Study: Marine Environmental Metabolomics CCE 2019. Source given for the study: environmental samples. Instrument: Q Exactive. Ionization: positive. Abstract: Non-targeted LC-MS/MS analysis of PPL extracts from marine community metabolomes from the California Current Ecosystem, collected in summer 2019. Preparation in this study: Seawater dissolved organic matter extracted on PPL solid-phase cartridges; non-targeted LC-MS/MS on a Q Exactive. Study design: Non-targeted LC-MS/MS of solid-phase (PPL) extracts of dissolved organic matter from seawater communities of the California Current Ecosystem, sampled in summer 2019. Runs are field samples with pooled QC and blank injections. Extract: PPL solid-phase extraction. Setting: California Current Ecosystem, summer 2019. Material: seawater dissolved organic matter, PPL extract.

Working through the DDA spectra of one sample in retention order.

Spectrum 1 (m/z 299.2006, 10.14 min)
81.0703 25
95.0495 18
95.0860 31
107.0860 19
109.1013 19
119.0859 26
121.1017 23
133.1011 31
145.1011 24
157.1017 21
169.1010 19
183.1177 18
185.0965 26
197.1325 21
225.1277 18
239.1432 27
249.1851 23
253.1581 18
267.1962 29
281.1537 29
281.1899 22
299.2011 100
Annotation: Ion formula C20H27O2+; adduct and structure open. (p = 1.00).
Annotated peaks: 81.0703 C6H9+ | 95.0495 C6H7O+ | 95.0860 C7H11+ | 107.0860 C8H11+ | 109.1013 C8H13+ | 119.0859 C9H11+ | 121.1017 C9H13+ | 133.1011 C10H13+ | 157.1017 C12H13+ | 169.1010 C13H13+ | 183.1177 C14H15+ | 185.0965 C13H13O+ | 197.1325 C15H17+ | 225.1277 C16H17O+ | 239.1432 C17H19O+ | 249.1851 C16H25O2+ | 299.2011 C20H27O2+ precursor

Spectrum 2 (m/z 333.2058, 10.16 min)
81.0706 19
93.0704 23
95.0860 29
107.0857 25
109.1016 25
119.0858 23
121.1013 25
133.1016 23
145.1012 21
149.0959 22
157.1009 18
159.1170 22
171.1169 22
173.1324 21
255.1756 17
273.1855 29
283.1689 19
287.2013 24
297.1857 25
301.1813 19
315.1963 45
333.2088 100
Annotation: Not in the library, but it fragments like 3,8,12,16-tetramethyl-7,18-dioxatricyclo[13.3.0.06,8]octadeca-2,11,15-trien-17-one (CC1=CCCC2(C)OC2CCC(C)=CC2OC(=O)C(C)=C2CC1) offset by +15.9949 = +O. So [M+H]+ of C20H28O4. The link is tentative.
Annotated peaks: 81.0706 C6H9+ | 93.0704 C7H9+ | 95.0860 C7H11+ | 107.0857 C8H11+ | 109.1016 C8H13+ | 119.0858 C9H11+ | 121.1013 C9H13+ | 133.1016 C10H13+ | 149.0959 C10H13O+ | 157.1009 C12H13+ | 159.1170 C12H15+ | 171.1169 C13H15+ | 173.1324 C13H17+ | 273.1855 C18H25O2+ | 287.2013 C19H27O2+ | 297.1857 C20H25O2+ | 315.1963 C20H27O3+ | 333.2088 C20H29O4+ precursor

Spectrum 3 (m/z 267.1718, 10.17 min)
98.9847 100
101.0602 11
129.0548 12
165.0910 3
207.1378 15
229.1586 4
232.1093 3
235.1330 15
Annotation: Likely formula C12H27O4P ([M+H]+, ion C12H28O4P+). Likely class: Organic phosphoric acids and derivatives. (p = 0.97).
Possible structures for C12H27O4P [M+H]+ (probability): Tributyl phosphate, CCCCOP(=O)(OCCCC)OCCCC 0.30 | Triisobutyl phosphate, CC(C)COP(=O)(OCC(C)C)OCC(C)C 0.04 | tritert-butyl phosphate, CC(C)(C)OP(=O)(OC(C)(C)C)OC(C)(C)C 0.03 | other 0.63
Annotated peaks: 98.9847 H4O4P+

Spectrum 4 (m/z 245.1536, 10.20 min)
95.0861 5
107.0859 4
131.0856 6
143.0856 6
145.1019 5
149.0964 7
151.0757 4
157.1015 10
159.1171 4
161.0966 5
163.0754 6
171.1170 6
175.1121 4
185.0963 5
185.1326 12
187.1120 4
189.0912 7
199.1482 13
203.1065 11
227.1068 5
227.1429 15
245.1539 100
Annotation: Ion formula C16H21O2+; adduct and structure open. (p = 1.00).
Annotated peaks: 95.0861 C7H11+ | 107.0859 C8H11+ | 131.0856 C10H11+ | 143.0856 C11H11+ | 149.0964 C10H13O+ | 151.0757 C9H11O2+ | 157.1015 C12H13+ | 159.1171 C12H15+ | 161.0966 C11H13O+ | 163.0754 C10H11O2+ | 171.1170 C13H15+ | 175.1121 C12H15O+ | 185.0963 C13H13O+ | 185.1326 C14H17+ | 187.1120 C13H15O+ | 189.0912 C12H13O2+ | 199.1482 C15H19+ | 203.1065 C13H15O2+ | 227.1429 C16H19O+ | 245.1539 C16H21O2+ precursor

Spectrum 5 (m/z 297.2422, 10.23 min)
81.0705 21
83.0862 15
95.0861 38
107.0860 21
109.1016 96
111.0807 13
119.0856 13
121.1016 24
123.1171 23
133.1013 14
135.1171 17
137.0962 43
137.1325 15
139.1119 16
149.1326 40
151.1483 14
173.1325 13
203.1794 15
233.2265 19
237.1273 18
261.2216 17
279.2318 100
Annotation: Ion formula C18H33O3+; adduct and structure open. (p = 1.00).
Annotated peaks: 81.0705 C6H9+ | 83.0862 C6H11+ | 95.0861 C7H11+ | 107.0860 C8H11+ | 109.1016 C8H13+ | 111.0807 C7H11O+ | 119.0856 C9H11+ | 121.1016 C9H13+ | 123.1171 C9H15+ | 133.1013 C10H13+ | 135.1171 C10H15+ | 137.0962 C9H13O+ | 137.1325 C10H17+ | 139.1119 C9H15O+ | 149.1326 C11H17+ | 151.1483 C11H19+ | 203.1794 C15H23+ | 233.2265 C17H29+ | 261.2216 C18H29O+ | 279.2318 C18H31O2+

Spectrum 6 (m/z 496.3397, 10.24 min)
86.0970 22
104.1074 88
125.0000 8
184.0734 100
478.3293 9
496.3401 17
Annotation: Fragments are those of a lysophosphatidylcholine. Mass fits LPC 16:0, C24H50NO7P, as [M+H]+.
Annotated peaks: 86.0970 C5H12N+ | 104.1074 C5H14NO+ | 125.0000 C2H6O4P+ | 184.0734 C5H15NO4P+ | 478.3293 C24H49NO6P+ | 496.3401 C24H51NO7P+ precursor

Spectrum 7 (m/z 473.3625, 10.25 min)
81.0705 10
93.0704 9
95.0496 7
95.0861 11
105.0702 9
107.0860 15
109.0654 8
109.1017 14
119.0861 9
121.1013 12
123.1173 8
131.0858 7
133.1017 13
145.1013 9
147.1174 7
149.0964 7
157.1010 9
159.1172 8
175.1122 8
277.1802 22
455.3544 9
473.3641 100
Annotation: Ion formula C30H49O4+; adduct and structure open. (p = 1.00).
Annotated peaks: 81.0705 C6H9+ | 93.0704 C7H9+ | 95.0496 C6H7O+ | 95.0861 C7H11+ | 105.0702 C8H9+ | 107.0860 C8H11+ | 109.0654 C7H9O+ | 109.1017 C8H13+ | 119.0861 C9H11+ | 121.1013 C9H13+ | 123.1173 C9H15+ | 131.0858 C10H11+ | 133.1017 C10H13+ | 147.1174 C11H15+ | 149.0964 C10H13O+ | 157.1010 C12H13+ | 159.1172 C12H15+ | 175.1122 C12H15O+ | 277.1802 C17H25O3+ | 455.3544 C30H47O3+ | 473.3641 C30H49O4+ precursor

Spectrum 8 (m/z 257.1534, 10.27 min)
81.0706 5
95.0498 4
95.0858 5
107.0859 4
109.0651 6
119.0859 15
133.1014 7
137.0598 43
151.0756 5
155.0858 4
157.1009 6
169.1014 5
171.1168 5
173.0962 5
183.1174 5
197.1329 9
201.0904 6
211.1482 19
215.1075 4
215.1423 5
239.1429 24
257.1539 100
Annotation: Ion formula C17H21O2+; adduct and structure open. (p = 0.99).
Annotated peaks: 81.0706 C6H9+ | 95.0498 C6H7O+ | 95.0858 C7H11+ | 107.0859 C8H11+ | 109.0651 C7H9O+ | 119.0859 C9H11+ | 133.1014 C10H13+ | 137.0598 C8H9O2+ | 151.0756 C9H11O2+ | 155.0858 C12H11+ | 157.1009 C12H13+ | 169.1014 C13H13+ | 171.1168 C13H15+ | 173.0962 C12H13O+ | 183.1174 C14H15+ | 197.1329 C15H17+ | 211.1482 C16H19+ | 215.1075 C14H15O2+ | 239.1429 C17H19O+ | 257.1539 C17H21O2+ precursor

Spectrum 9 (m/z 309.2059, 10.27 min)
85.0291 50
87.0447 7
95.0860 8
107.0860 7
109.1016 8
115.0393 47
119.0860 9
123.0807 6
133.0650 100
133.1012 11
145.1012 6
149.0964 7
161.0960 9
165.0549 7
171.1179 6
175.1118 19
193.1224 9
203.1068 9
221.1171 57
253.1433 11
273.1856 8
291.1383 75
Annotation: Ion formula C18H29O4+; adduct and structure open. (p = 1.00).
Annotated peaks: 85.0291 C4H5O2+ | 87.0447 C4H7O2+ | 95.0860 C7H11+ | 107.0860 C8H11+ | 109.1016 C8H13+ | 115.0393 C5H7O3+ | 119.0860 C9H11+ | 123.0807 C8H11O+ | 133.0650 C9H9O+ | 133.1012 C10H13+ | 149.0964 C10H13O+ | 161.0960 C11H13O+ | 165.0549 C9H9O3+ | 175.1118 C12H15O+ | 193.1224 C12H17O2+ | 221.1171 C13H17O3+ | 273.1856 C18H25O2+

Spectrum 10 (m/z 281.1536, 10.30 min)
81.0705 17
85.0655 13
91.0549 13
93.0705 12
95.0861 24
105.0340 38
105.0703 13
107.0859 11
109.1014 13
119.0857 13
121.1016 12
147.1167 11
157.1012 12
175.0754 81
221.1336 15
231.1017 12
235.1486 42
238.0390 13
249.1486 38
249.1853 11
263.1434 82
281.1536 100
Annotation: Ion formula C19H21O2+; adduct and structure open. (p = 0.99).
Annotated peaks: 81.0705 C6H9+ | 85.0655 C5H9O+ | 91.0549 C7H7+ | 93.0705 C7H9+ | 95.0861 C7H11+ | 105.0340 C7H5O+ | 105.0703 C8H9+ | 107.0859 C8H11+ | 109.1014 C8H13+ | 119.0857 C9H11+ | 121.1016 C9H13+ | 147.1167 C11H15+ | 157.1012 C12H13+ | 175.0754 C11H11O2+ | 221.1336 C17H17+ | 235.1486 C18H19+ | 263.1434 C19H19O+ | 281.1536 C19H21O2+ precursor

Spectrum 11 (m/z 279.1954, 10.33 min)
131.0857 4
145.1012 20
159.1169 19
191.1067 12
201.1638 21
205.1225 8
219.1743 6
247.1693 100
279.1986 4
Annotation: Ion formula C17H27O3+; adduct and structure open. (p = 1.00).
Annotated peaks: 131.0857 C10H11+ | 159.1169 C12H15+ | 191.1067 C12H15O2+ | 201.1638 C15H21+ | 205.1225 C13H17O2+ | 219.1743 C15H23O+ | 247.1693 C16H23O2+ | 279.1986 C17H27O3+ precursor

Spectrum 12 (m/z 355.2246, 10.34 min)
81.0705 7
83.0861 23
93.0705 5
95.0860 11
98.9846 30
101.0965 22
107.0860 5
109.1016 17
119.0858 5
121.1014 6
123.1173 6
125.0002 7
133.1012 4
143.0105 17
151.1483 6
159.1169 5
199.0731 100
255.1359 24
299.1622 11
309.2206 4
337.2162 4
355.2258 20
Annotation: Likely formula C16H35O6P ([M+H]+, ion C16H36O6P+). Likely class: Organic phosphoric acids and derivatives. (p = 0.97).
Possible structures for C16H35O6P [M+H]+ (probability): CCCCOCCOP(=O)(OCCCC)OCCOCCCC (in silico) 0.22 | other 0.78
Annotated peaks: 81.0705 C6H9+ | 83.0861 C6H11+ | 93.0705 C7H9+ | 95.0860 C7H11+ | 98.9846 H4O4P+ | 101.0965 C6H13O+ | 107.0860 C8H11+ | 109.1016 C8H13+ | 119.0858 C9H11+ | 121.1014 C9H13+ | 123.1173 C9H15+ | 125.0002 C2H6O4P+ | 133.1012 C10H13+ | 143.0105 C2H8O5P+ | 151.1483 C11H19+ | 159.1169 C12H15+ | 199.0731 C6H16O5P+ | 255.1359 C10H24O5P+ | 299.1622 C12H28O6P+ | 355.2258 C16H36O6P+ precursor

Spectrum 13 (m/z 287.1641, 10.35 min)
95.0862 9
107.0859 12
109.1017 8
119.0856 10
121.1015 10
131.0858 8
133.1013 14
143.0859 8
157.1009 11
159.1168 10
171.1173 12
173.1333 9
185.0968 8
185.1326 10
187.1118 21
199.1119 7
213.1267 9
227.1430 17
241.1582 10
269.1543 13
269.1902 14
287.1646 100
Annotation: Ion formula C18H23O3+; adduct and structure open. (p = 0.99).
Annotated peaks: 95.0862 C7H11+ | 107.0859 C8H11+ | 109.1017 C8H13+ | 119.0856 C9H11+ | 121.1015 C9H13+ | 131.0858 C10H11+ | 133.1013 C10H13+ | 143.0859 C11H11+ | 157.1009 C12H13+ | 159.1168 C12H15+ | 171.1173 C13H15+ | 173.1333 C13H17+ | 185.0968 C13H13O+ | 185.1326 C14H17+ | 187.1118 C13H15O+ | 199.1119 C14H15O+ | 227.1430 C16H19O+ | 269.1543 C18H21O2+ | 287.1646 C18H23O3+ precursor

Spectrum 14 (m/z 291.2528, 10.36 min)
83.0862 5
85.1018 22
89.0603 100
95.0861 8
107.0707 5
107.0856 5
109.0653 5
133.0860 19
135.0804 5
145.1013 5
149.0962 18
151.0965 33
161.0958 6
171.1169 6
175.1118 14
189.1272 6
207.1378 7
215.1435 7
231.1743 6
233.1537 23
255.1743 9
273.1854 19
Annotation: Likely formula C16H34O4 ([M+H]+, ion C16H35O4+). (p = 0.93).
Possible structures for C16H34O4 [M+H]+ (probability): 2-[2-(2-decoxyethoxy)ethoxy]ethanol, CCCCCCCCCCOCCOCCOCCO 0.38 | 2-[2-[2-(3-methylnonoxy)ethoxy]ethoxy]ethanol, CCCCCCC(C)CCOCCOCCOCCO 0.03 | other 0.59
Annotated peaks: 83.0862 C6H11+ | 85.1018 C6H13+ | 95.0861 C7H11+ | 107.0707 C4H11O3+ | 107.0856 C8H11+ | 109.0653 C7H9O+ | 151.0965 C6H15O4+

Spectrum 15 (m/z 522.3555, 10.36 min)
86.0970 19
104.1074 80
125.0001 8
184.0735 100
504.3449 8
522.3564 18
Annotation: Fragments are those of a lysophosphatidylcholine. Mass fits LPC 18:1, C26H52NO7P, as [M+H]+.
Annotated peaks: 86.0970 C5H12N+ | 104.1074 C5H14NO+ | 125.0001 C2H6O4P+ | 184.0735 C5H15NO4P+ | 522.3564 C26H53NO7P+ precursor

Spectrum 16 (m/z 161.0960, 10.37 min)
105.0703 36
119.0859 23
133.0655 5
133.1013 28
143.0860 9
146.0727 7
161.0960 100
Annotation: Ion formula C11H13O+; adduct and structure open. (p = 1.00).
Annotated peaks: 105.0703 C8H9+ | 119.0859 C9H11+ | 133.0655 C9H9O+ | 133.1013 C10H13+ | 143.0860 C11H11+ | 146.0727 C10H10O+• | 161.0960 C11H13O+ precursor

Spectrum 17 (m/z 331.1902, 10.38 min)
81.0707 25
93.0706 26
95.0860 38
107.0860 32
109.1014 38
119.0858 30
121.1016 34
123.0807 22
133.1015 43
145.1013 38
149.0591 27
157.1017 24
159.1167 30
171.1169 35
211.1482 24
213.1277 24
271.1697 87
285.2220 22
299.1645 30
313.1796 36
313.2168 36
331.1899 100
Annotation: Ion formula C20H27O4+; adduct and structure open. (p = 0.99).
Annotated peaks: 81.0707 C6H9+ | 93.0706 C7H9+ | 95.0860 C7H11+ | 107.0860 C8H11+ | 109.1014 C8H13+ | 119.0858 C9H11+ | 121.1016 C9H13+ | 123.0807 C8H11O+ | 133.1015 C10H13+ | 157.1017 C12H13+ | 159.1167 C12H15+ | 171.1169 C13H15+ | 211.1482 C16H19+ | 213.1277 C15H17O+ | 271.1697 C18H23O2+ | 299.1645 C19H23O3+ | 331.1899 C20H27O4+ precursor

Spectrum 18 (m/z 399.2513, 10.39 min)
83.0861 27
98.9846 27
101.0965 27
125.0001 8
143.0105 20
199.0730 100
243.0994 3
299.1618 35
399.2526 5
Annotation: C18H39O7P, seen as [M+H]+. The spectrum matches Tri(butoxyethyl)phosphate, C(CCC)OCCOP(=O)(OCCOCCCC)OCCOCCCC (MSI level 2).
Annotated peaks: 83.0861 C6H11+ | 98.9846 H4O4P+ | 101.0965 C6H13O+ (piece *CCOCCCC) | 125.0001 C2H6O4P+ | 143.0105 C2H8O5P+ | 199.0730 C6H16O5P+ | 243.0994 C8H20O6P+ | 399.2526 C18H40O7P+ precursor

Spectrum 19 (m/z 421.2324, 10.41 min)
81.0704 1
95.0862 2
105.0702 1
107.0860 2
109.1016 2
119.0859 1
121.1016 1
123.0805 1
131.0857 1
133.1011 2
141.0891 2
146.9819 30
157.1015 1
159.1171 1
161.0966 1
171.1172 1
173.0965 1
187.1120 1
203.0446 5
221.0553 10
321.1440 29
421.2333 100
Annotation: Likely formula C18H39O7P ([M+Na]+, ion C18H39NaO7P+). Likely class: Organic phosphoric acids and derivatives. (p = 0.96).
Possible structures for C18H39O7P [M+Na]+ (probability): Tri(butoxyethyl)phosphate, CCCCOCCOP(=O)(OCCOCCCC)OCCOCCCC 0.17 | other 0.83
Annotated peaks: 81.0704 C6H9+ | 95.0862 C7H11+ | 105.0702 C8H9+ | 107.0860 C8H11+ | 109.1016 C8H13+ | 119.0859 C9H11+ | 121.1016 C9H13+ | 133.1011 C10H13+ | 141.0891 C6H14NaO2+ | 146.9819 C2H5NaO4P+ | 203.0446 C6H13NaO4P+ | 221.0553 C6H15NaO5P+ | 321.1440 C12H27NaO6P+ | 421.2333 C18H39NaO7P+ precursor

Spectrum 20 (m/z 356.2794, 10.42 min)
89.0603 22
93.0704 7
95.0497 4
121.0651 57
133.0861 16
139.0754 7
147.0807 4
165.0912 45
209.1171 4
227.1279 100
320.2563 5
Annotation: Ion formula C20H38NO4+; adduct and structure open. Likely class: Benzene and substituted derivatives. (p = 1.00).
Annotated peaks: 93.0704 C7H9+ | 121.0651 C8H9O+ | 139.0754 C8H11O2+ | 165.0912 C10H13O2+ | 227.1279 C12H19O4+

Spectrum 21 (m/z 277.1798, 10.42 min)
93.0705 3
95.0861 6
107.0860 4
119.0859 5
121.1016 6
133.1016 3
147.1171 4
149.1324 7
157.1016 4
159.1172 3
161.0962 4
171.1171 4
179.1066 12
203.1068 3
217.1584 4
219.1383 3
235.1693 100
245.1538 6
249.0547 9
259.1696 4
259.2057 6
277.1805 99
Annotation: Ion formula C17H25O3+; adduct and structure open. (p = 0.99).
Annotated peaks: 95.0861 C7H11+ | 119.0859 C9H11+ | 121.1016 C9H13+ | 147.1171 C11H15+ | 149.1324 C11H17+ | 161.0962 C11H13O+ | 179.1066 C11H15O2+ | 235.1693 C15H23O2+ | 245.1538 C16H21O2+ | 277.1805 C17H25O3+ precursor

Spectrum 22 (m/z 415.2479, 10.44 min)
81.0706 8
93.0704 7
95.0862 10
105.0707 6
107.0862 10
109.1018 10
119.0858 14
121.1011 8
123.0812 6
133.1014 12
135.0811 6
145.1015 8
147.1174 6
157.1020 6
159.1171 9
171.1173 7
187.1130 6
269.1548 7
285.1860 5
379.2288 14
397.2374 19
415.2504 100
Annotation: Ion formula C25H35O5+; adduct and structure open. (p = 1.00).
Annotated peaks: 81.0706 C6H9+ | 93.0704 C7H9+ | 95.0862 C7H11+ | 105.0707 C8H9+ | 107.0862 C8H11+ | 109.1018 C8H13+ | 119.0858 C9H11+ | 121.1011 C9H13+ | 123.0812 C8H11O+ | 133.1014 C10H13+ | 135.0811 C9H11O+ | 147.1174 C11H15+ | 157.1020 C12H13+ | 159.1171 C12H15+ | 171.1173 C13H15+ | 187.1130 C13H15O+ | 269.1548 C18H21O2+ | 285.1860 C19H25O2+ | 379.2288 C25H31O3+ | 397.2374 C25H33O4+ | 415.2504 C25H35O5+ precursor

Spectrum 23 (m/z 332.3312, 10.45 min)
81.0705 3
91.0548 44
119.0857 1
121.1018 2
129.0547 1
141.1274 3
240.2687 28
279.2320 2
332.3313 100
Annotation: Benzyl-dimethyl-tetradecylammonium, CCCCCCCCCCCCCC[N+](C)(C)Cc1ccccc1 or a close isomer (C23H42N, [M]+). Likely class: Benzene and substituted derivatives. (p = 0.93).
Possible structures for C23H42N [M]+ (probability): Benzyl-dimethyl-tetradecylammonium, CCCCCCCCCCCCCC[N+](C)(C)Cc1ccccc1 0.93 | other 0.07
Annotated peaks: 81.0705 C6H9+ | 91.0548 C7H7+ | 121.1018 C9H13+ | 240.2687 C16H34N+ | 332.3313 C23H42N+ precursor

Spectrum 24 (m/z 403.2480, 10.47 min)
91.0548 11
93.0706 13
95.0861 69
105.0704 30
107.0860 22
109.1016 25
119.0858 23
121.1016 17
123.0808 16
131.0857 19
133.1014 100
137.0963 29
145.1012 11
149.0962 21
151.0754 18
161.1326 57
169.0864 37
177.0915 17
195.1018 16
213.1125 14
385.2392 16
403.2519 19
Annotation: Ion formula C24H35O5+; adduct and structure open. (p = 1.00).
Annotated peaks: 91.0548 C7H7+ | 93.0706 C7H9+ | 95.0861 C7H11+ | 105.0704 C8H9+ | 107.0860 C8H11+ | 109.1016 C8H13+ | 119.0858 C9H11+ | 121.1016 C9H13+ | 123.0808 C8H11O+ | 131.0857 C10H11+ | 133.1014 C10H13+ | 137.0963 C9H13O+ | 149.0962 C10H13O+ | 151.0754 C9H11O2+ | 161.1326 C12H17+ | 169.0864 C9H13O3+ | 177.0915 C11H13O2+ | 195.1018 C11H15O3+ | 213.1125 C11H17O4+ | 385.2392 C24H33O4+ | 403.2519 C24H35O5+ precursor

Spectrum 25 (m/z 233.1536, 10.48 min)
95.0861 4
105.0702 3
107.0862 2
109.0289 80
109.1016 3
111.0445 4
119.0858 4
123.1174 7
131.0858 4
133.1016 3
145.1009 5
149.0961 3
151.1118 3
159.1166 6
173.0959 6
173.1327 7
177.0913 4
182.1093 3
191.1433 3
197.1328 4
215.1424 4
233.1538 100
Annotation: Ion formula C15H21O2+; adduct and structure open. (p = 1.00).
Annotated peaks: 95.0861 C7H11+ | 109.0289 C6H5O2+ | 111.0445 C6H7O2+ | 119.0858 C9H11+ | 123.1174 C9H15+ | 131.0858 C10H11+ | 151.1118 C10H15O+ | 159.1166 C12H15+ | 173.0959 C12H13O+ | 173.1327 C13H17+ | 177.0913 C11H13O2+ | 197.1328 C15H17+ | 233.1538 C15H21O2+ precursor
